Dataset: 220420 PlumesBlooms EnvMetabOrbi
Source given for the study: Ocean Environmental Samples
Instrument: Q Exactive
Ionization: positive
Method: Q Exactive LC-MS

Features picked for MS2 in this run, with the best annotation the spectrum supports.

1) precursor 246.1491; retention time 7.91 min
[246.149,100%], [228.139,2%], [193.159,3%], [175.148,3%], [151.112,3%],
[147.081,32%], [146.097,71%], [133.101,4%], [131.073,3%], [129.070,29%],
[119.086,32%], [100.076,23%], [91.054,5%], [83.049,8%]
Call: Ion formula C15H20NO2+; adduct and structure open.
Peak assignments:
246.149 C15H20NO2+ (precursor)
175.148 C13H19+ (loss of C2HNO2)
151.112 C10H15O+ (loss of C5H5NO)
147.081 C10H11O+ (loss of C5H9NO)
146.097 C10H12N+
129.070 C10H9+
119.086 C9H11+
100.076 C5H10NO+
91.054 C7H7+
83.049 C5H7O+

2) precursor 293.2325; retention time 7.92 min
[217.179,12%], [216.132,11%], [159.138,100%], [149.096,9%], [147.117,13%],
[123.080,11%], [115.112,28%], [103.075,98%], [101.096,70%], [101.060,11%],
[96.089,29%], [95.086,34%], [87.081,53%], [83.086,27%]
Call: Ion C15H33O5+, likely [M+H]+ of C15H32O5; structure open. Likely class: Organooxygen compounds.
Peak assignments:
217.179 C12H25O3+ (loss of C3H8O2)
159.138 C9H19O2+
149.096 C10H13O+
147.117 C11H15+
123.080 C8H11O+
115.112 C7H15O+
103.075 C5H11O2+
101.096 C6H13O+
101.060 C5H9O2+
95.086 C7H11+
87.081 C5H11O+
83.086 C6H11+

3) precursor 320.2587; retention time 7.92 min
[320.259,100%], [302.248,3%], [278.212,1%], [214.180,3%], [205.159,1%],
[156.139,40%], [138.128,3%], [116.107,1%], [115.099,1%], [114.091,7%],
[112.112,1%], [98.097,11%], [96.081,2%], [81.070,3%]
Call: Ion C20H34NO2+, likely [M+H]+ of C20H33NO2; structure open.
Peak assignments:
320.259 C20H34NO2+ (precursor)
302.248 C20H32NO+ (loss of H2O)
214.180 C12H24NO2+
156.139 C9H18NO+
138.128 C9H16N+
114.091 C6H12NO+
98.097 C6H12N+
96.081 C6H10N+
81.070 C6H9+
